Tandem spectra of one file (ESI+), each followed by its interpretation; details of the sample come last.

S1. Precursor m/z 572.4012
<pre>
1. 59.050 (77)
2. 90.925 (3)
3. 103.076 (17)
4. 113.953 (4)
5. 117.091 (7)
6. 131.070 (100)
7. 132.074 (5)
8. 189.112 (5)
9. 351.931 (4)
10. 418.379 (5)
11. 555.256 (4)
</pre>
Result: C27H58NO11+; most likely C27H54O11 as [M+NH4]+. No structure assigned. Observed at 297 s.
Possible structures for C27H54O11 [M+NH4]+ (probability): CC(O)COC(C)COC(C)COC(C)COC(C)COC(C)COC(C)COC(C)COC(C)C(=O)O (in silico) 0.10; CC(O)COC(C)COC(C)COC(C)C(=O)OC(C)COC(C)COC(C)COC(C)COC(C)CO 0.08; CC(O)COC(C)COC(C)COC(C)COC(C)COC(C)COC(C)COC(C)COCCC(=O)O 0.07; none of these 0.75
Peaks: 189.112 C9H17O4+; 131.070 C6H11O3+; 117.091 C6H13O2+; 103.076 C5H11O2+; 59.050 C3H7O+

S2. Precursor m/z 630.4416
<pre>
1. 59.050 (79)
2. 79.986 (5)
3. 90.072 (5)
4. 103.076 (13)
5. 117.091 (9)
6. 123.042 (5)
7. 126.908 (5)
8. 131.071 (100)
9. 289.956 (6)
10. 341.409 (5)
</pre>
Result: C30H64NO12+; most likely C30H60O12 as [M+NH4]+. No structure assigned. Observed at 315 s.
Possible structures for C30H60O12 [M+NH4]+ (probability): CC(O)COC(C)COC(C)COC(C)COC(C)COC(C)COC(C)COC(C)COC(C)COC(C)C(=O)O (in silico) 0.11; CC(O)COC(C)COC(C)COC(C)COC(C)COC(C)COC(C)COC(C)COC(C)COCCC(=O)O 0.04; none of these 0.85
Peaks: 131.071 C6H11O3+; 117.091 C6H13O2+; 103.076 C5H11O2+; 59.050 C3H7O+

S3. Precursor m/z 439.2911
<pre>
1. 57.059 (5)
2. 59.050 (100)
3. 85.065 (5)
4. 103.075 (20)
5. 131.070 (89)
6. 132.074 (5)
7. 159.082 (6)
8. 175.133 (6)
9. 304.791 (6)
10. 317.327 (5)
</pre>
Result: C21H43O9+; most likely C21H42O9 as [M+H]+. No structure assigned. Observed at 256 s.
Possible structures for C21H42O9 [M+H]+ (probability): CC(O)COC(C)COC(C)COC(C)COC(C)COC(C)COC(C)C(=O)O (in silico) 0.17; CC(O)COC(C)COC(C)COC(C)COC(C)COC(C)COCCC(=O)O 0.08; none of these 0.75
Peaks: 175.133 C9H19O3+; 131.070 C6H11O3+; 103.075 C5H11O2+; 85.065 C5H9O+; 59.050 C3H7O+

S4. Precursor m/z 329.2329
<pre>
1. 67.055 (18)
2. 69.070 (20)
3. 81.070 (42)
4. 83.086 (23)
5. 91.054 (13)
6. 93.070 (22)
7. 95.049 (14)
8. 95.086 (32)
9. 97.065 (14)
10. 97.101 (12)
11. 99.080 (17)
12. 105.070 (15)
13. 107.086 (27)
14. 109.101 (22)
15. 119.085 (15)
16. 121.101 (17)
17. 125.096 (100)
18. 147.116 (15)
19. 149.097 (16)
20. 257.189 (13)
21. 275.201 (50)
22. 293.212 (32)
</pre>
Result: Ion formula C18H33O5+; adduct and structure open. Observed at 210 s.
Peaks: 293.212 C18H29O3+ (loss of 2 H2O); 275.201 C18H27O2+ (loss of 3 H2O); 149.097 C10H13O+; 147.116 C11H15+; 125.096 C8H13O+; 121.101 C9H13+; 119.085 C9H11+; 109.101 C8H13+; 107.086 C8H11+; 105.070 C8H9+; 99.080 C6H11O+; 97.101 C7H13+; 97.065 C6H9O+; 95.086 C7H11+; 95.049 C6H7O+; 93.070 C7H9+; 91.054 C7H7+; 83.086 C6H11+; 81.070 C6H9+; 69.070 C5H9+; 67.055 C5H7+

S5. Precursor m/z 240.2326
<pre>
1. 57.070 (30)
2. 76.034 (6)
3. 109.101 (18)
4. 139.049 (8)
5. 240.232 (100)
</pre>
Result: Ion formula C15H30NO+; adduct and structure open. Observed at 297 s.
Peaks: 240.232 C15H30NO+ precursor; 109.101 C8H13+; 57.070 C4H9+

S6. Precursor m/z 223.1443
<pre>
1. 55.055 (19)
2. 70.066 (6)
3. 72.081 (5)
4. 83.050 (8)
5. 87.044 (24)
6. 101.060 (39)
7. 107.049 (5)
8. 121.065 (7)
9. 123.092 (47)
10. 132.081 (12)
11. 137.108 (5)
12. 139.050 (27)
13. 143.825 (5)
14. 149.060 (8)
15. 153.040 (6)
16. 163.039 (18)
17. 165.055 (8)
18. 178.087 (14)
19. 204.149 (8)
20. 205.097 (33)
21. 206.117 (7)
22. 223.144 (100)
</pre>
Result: Ion formula C12H19N2O2+; adduct and structure open. Observed at 31 s.
Peaks: 223.144 C12H19N2O2+ precursor; 178.087 C10H12NO2+ (loss of C2H7N); 149.060 C9H9O2+ (loss of C3H10N2); 139.050 C6H7N2O2+ (loss of C6H12); 137.108 C8H13N2+ (loss of C4H6O2); 132.081 C9H10N+ (loss of C3H9NO2); 123.092 C7H11N2+; 121.065 C8H9O+; 107.049 C7H7O+; 101.060 C5H9O2+; 87.044 C4H7O2+; 83.050 C5H7O+; 72.081 C4H10N+; 70.066 C4H8N+; 55.055 C4H7+

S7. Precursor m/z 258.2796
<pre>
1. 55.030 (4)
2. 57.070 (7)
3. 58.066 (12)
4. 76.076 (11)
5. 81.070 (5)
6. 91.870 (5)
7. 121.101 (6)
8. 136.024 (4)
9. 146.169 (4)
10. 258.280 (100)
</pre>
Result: Ion formula C16H36NO+; adduct and structure open. Observed at 320 s.
Possible structures for C16H35NO [M+H]+ (probability): 1-(tridecylamino)propan-2-ol, CCCCCCCCCCCCCNCC(C)O 0.12; none of these 0.88
Peaks: 258.280 C16H36NO+ precursor; 81.070 C6H9+; 76.076 C3H10NO+; 58.066 C3H8N+; 57.070 C4H9+

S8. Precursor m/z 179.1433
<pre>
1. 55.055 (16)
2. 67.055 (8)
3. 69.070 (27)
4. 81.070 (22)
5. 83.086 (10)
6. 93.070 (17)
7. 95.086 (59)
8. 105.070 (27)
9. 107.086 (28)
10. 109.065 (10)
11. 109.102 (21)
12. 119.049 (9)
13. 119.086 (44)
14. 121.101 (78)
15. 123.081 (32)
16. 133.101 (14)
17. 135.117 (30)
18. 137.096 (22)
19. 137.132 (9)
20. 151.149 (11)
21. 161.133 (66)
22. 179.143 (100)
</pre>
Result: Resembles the [M+H-H2O]+ spectrum of Citronellic acid (CC(C)=CCCC(C)CC(=O)O, m/z 153.1274); the precursor differs by +C2H2. Ion formula C12H19O+. Likely change: C2H2 more (two carbons and a double bond). The link is tentative. Observed at 185 s.
Peaks: 179.143 C12H19O+ precursor; 161.133 C12H17+ (loss of H2O); 137.132 C10H17+ (loss of C2H2O); 137.096 C9H13O+ (loss of C3H6); 135.117 C10H15+ (loss of C2H4O); 133.101 C10H13+ (loss of C2H6O); 123.081 C8H11O+ (loss of C4H8); 121.101 C9H13+ (loss of C3H6O); 119.086 C9H11+ (loss of C3H8O); 109.102 C8H13+ (loss of C4H6O); 109.065 C7H9O+ (loss of C5H10); 107.086 C8H11+ (loss of C4H8O); 105.070 C8H9+ (loss of C4H10O); 95.086 C7H11+ (loss of C5H8O); 93.070 C7H9+ (loss of C5H10O); 83.086 C6H11+ (loss of C6H8O); 81.070 C6H9+ (loss of C6H10O); 69.070 C5H9+; 67.055 C5H7+; 55.055 C4H7+

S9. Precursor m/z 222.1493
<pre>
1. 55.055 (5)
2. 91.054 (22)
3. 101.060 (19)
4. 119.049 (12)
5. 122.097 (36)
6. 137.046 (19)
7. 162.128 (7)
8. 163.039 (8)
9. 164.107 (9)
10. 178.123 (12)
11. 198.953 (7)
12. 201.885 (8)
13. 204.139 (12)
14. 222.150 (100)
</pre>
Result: Ion formula C13H20NO2+; adduct and structure open. Observed at 44 s.
Peaks: 222.150 C13H20NO2+ precursor; 204.139 C13H18NO+ (loss of H2O); 178.123 C11H16NO+ (loss of C2H4O); 164.107 C10H14NO+ (loss of C3H6O); 162.128 C11H16N+ (loss of C2H4O2); 122.097 C8H12N+; 119.049 C8H7O+; 101.060 C5H9O2+; 91.054 C7H7+; 55.055 C4H7+

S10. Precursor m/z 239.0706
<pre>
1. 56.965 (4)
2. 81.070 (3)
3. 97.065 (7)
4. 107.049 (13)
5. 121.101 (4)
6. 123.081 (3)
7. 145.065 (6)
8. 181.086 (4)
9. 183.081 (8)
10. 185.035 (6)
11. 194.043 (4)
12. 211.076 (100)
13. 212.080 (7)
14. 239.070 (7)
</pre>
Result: Ion formula C15H11O3+; adduct and structure open. Observed at 203 s.
Peaks: 239.070 C15H11O3+ precursor; 211.076 C14H11O2+ (loss of CO); 183.081 C13H11O+ (loss of C2O2); 107.049 C7H7O+

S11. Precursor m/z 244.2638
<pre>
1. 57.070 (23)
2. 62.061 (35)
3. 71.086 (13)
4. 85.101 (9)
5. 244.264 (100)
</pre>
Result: C15H34NO+; most likely C15H33NO as [M+H]+. No structure assigned. Observed at 305 s.
Possible structures for C15H33NO [M+H]+ (probability): 2-(tridecan-2-ylamino)ethanol, CCCCCCCCCCCC(C)NCCO 0.16; none of these 0.84
Peaks: 244.264 C15H34NO+ precursor; 85.101 C6H13+; 71.086 C5H11+; 62.061 C2H8NO+; 57.070 C4H9+

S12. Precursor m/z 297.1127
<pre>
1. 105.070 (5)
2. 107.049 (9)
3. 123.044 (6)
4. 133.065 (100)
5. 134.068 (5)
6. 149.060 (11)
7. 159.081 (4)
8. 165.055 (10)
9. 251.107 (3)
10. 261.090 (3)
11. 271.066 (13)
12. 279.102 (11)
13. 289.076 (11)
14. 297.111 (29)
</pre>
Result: Level 3: related to the [M+H-H2O]+ ion of Enterolactone, O=C1OCC(Cc2cccc(O)c2)C1Cc1cccc(O)c1, with +O (+15.9949 Da). That gives C18H17O4+. Most simply an extra oxygen (hydroxylated or oxidized form), position undetermined. Treat the relationship as a lead only. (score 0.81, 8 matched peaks). Observed at 216 s.
Peaks: 297.111 C18H17O4+ precursor; 279.102 C18H15O3+ (loss of H2O); 251.107 C17H15O2+ (loss of CH2O2); 165.055 C9H9O3+; 149.060 C9H9O2+; 133.065 C9H9O+; 123.044 C7H7O2+; 107.049 C7H7O+; 105.070 C8H9+

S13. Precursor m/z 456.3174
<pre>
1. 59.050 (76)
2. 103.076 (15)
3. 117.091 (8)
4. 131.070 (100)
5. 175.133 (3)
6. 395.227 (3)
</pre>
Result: C21H46NO9+; most likely C21H42O9 as [M+NH4]+. No structure assigned. Likely class: Organooxygen compounds. Observed at 256 s.
Possible structures for C21H42O9 [M+NH4]+ (probability): CC(O)COC(C)COC(C)COC(C)COC(C)COC(C)COC(C)C(=O)O (in silico) 0.15; CC(O)COC(C)COC(C)COC(C)COC(C)COC(C)COCCC(=O)O 0.05; none of these 0.80
Peaks: 131.070 C6H11O3+; 117.091 C6H13O2+; 103.076 C5H11O2+; 59.050 C3H7O+

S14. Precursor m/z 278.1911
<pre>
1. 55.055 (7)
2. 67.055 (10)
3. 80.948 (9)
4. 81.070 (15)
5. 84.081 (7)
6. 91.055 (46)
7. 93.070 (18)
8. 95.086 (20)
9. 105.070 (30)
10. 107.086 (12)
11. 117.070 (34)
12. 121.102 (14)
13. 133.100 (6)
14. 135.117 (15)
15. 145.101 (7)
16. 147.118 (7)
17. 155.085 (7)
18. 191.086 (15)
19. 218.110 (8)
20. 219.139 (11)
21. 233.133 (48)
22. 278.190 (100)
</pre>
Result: Ion formula C20H24N+; adduct and structure open. Observed at 262 s.
Peaks: 278.190 C20H24N+ precursor; 233.133 C18H17+ (loss of C2H7N); 218.110 C17H14+•; 191.086 C15H11+ (loss of C5H13N); 155.085 C12H11+; 147.118 C11H15+; 145.101 C11H13+; 135.117 C10H15+; 133.100 C10H13+; 121.102 C9H13+; 117.070 C9H9+; 107.086 C8H11+; 105.070 C8H9+; 95.086 C7H11+; 93.070 C7H9+; 91.055 C7H7+; 84.081 C5H10N+; 81.070 C6H9+; 67.055 C5H7+; 55.055 C4H7+

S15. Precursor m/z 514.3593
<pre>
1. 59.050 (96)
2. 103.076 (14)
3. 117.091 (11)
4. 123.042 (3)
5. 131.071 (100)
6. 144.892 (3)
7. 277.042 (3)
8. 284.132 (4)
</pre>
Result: C24H52NO10+; most likely C24H48O10 as [M+NH4]+. No structure assigned. Observed at 278 s.
Possible structures for C24H48O10 [M+NH4]+ (probability): CC(O)COC(C)COC(C)COC(C)COC(C)COC(C)COC(C)COC(C)C(=O)O (in silico) 0.16; CC(O)COC(C)COC(C)COC(C)C(=O)OC(C)COC(C)COC(C)COC(C)CO 0.08; CC(O)COC(C)COC(C)COC(C)COC(C)COC(C)COC(C)COCCC(=O)O 0.04; none of these 0.72
Peaks: 131.071 C6H11O3+; 117.091 C6H13O2+; 103.076 C5H11O2+; 59.050 C3H7O+

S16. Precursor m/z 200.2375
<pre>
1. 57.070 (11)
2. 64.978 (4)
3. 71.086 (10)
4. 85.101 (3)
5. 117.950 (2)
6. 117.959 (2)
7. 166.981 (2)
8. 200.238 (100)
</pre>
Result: Ion formula C13H30N+; adduct and structure open. Observed at 312 s.
Peaks: 200.238 C13H30N+ precursor; 85.101 C6H13+; 71.086 C5H11+; 57.070 C4H9+

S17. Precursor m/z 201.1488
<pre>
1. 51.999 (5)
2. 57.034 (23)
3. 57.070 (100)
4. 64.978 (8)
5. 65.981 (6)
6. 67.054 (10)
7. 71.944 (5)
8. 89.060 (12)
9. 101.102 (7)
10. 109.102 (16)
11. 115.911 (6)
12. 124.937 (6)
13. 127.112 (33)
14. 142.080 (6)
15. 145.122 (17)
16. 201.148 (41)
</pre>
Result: Ion formula C11H21O3+; adduct and structure open. Observed at 268 s.
Peaks: 201.148 C11H21O3+ precursor; 145.122 C8H17O2+ (loss of C3H4O); 127.112 C8H15O+ (loss of C3H6O2); 109.102 C8H13+ (loss of C3H8O3); 67.054 C5H7+; 57.070 C4H9+; 57.034 C3H5O+

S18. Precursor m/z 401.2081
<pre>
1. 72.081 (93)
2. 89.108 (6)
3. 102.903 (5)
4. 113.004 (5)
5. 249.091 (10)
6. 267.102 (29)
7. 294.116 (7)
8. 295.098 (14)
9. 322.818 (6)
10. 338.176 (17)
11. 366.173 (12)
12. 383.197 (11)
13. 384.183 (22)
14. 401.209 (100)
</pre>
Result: C22H29N2O5+; most likely C22H28N2O5 as [M+H]+. No structure assigned. Observed at 166 s.
Peaks: 401.209 C22H29N2O5+ precursor; 383.197 C22H27N2O4+ (loss of H2O); 338.176 C21H24NO3+ (loss of CH5NO2); 267.102 C17H15O3+; 89.108 C4H13N2+; 72.081 C4H10N+

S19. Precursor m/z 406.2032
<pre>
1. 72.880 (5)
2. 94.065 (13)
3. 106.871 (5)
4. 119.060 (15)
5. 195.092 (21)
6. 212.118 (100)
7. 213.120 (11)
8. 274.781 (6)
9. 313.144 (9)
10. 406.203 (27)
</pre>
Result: Ion formula C26H24N5+; adduct and structure open. Observed at 304 s.
Peaks: 406.203 C26H24N5+ precursor; 212.118 C13H14N3+; 195.092 C13H11N2+; 119.060 C7H7N2+; 94.065 C6H8N+

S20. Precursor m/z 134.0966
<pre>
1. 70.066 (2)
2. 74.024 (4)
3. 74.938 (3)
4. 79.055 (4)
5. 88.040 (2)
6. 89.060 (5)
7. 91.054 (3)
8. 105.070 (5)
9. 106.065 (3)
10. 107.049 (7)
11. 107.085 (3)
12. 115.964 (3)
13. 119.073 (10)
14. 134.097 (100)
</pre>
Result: Ion formula C9H12N+; adduct and structure open. Observed at 32 s.
Possible structures (probability): Halostachine, CNCC(O)c1ccccc1 as [M+H-H2O]+ 0.08; 2-methyl-1H-azonine, Cc1ccccccc[nH]1 as [M+H]+ 0.06; 3-methyl-1H-azonine, Cc1cccccc[nH]c1 as [M+H]+ 0.04; none of these 0.82
Peaks: 134.097 C9H12N+ precursor; 119.073 C8H9N+•; 107.085 C8H11+ (loss of HCN); 106.065 C7H8N+ (loss of C2H4); 105.070 C8H9+ (loss of CH3N); 91.054 C7H7+ (loss of C2H5N); 79.055 C6H7+ (loss of C3H5N); 70.066 C4H8N+ (loss of C5H4)

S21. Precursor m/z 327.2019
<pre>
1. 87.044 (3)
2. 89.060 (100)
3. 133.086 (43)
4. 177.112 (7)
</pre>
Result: Ion formula C14H31O8+; adduct and structure open. Likely class: Organooxygen compounds. Observed at 133 s.
Peaks: 177.112 C8H17O4+; 133.086 C6H13O3+; 89.060 C4H9O2+

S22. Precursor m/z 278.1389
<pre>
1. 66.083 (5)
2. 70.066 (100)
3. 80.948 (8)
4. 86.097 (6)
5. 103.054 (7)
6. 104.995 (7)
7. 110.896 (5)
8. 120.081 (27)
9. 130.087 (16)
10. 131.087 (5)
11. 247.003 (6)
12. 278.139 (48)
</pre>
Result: Ion formula C15H20NO4+; adduct and structure open. Observed at 146 s.
Peaks: 278.139 C15H20NO4+ precursor; 130.087 C6H12NO2+; 120.081 C8H10N+; 103.054 C8H7+; 86.097 C5H12N+; 70.066 C4H8N+

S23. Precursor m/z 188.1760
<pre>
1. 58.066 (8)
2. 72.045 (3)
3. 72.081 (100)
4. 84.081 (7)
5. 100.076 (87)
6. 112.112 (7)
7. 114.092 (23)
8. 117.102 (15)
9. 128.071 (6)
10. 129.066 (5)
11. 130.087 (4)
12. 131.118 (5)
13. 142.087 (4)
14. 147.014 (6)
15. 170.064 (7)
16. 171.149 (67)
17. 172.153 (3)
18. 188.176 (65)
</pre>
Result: C9H21N3O, seen as [M+H]+; assigned to N8-Acetylspermidine, CC(=O)NCCCCNCCCN. Observed at 16 s.
Possible structures for C9H21N3O [M+H]+ (probability): N8-Acetylspermidine, CC(=O)NCCCCNCCCN 0.92; none of these 0.08
Peaks: 188.176 C9H22N3O+ precursor; 171.149 C9H19N2O+ (loss of NH3); 131.118 C6H15N2O+ (loss of C3H7N); 117.102 C5H13N2O+ (loss of C4H9N); 114.092 C6H12NO+ (loss of C3H10N2); 112.112 C7H14N+ (loss of C2H8N2O); 100.076 C5H10NO+ (loss of C4H12N2); 84.081 C5H10N+; 72.081 C4H10N+; 58.066 C3H8N+

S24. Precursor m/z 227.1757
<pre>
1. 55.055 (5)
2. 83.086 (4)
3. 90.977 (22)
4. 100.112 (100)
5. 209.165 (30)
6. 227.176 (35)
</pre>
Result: Ion formula C12H23N2O2+; adduct and structure open. Observed at 70 s.
Peaks: 227.176 C12H23N2O2+ precursor; 209.165 C12H21N2O+ (loss of H2O); 100.112 C6H14N+; 83.086 C6H11+; 55.055 C4H7+

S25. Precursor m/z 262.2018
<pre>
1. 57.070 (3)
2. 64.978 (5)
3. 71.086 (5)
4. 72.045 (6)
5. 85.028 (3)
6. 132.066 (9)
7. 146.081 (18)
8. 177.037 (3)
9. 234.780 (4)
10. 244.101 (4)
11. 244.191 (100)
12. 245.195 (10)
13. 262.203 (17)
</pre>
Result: C13H28NO4+; most likely C13H27NO4 as [M+H]+. No structure assigned. Observed at 178 s.
Peaks: 262.203 C13H28NO4+ precursor; 244.191 C13H26NO3+ (loss of H2O); 146.081 C6H12NO3+; 132.066 C5H10NO3+; 72.045 C3H6NO+; 71.086 C5H11+

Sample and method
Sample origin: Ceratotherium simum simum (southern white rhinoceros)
MS platform: Q Exactive
Preparation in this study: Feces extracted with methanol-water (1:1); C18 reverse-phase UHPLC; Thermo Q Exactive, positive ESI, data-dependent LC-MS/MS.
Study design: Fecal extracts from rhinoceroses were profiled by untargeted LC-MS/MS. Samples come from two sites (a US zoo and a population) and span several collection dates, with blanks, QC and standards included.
Sample metadata: extract: methanol-water (1:1); latitude and longitude as deposited: 32.88 N, 117.23 W; sex: female; health: healthy; method: C18 reverse phase, positive ESI, Q Exactive; setting: zoo; material: feces
Data set: SD Zoo - Rhino fecal samples 2019
Accession: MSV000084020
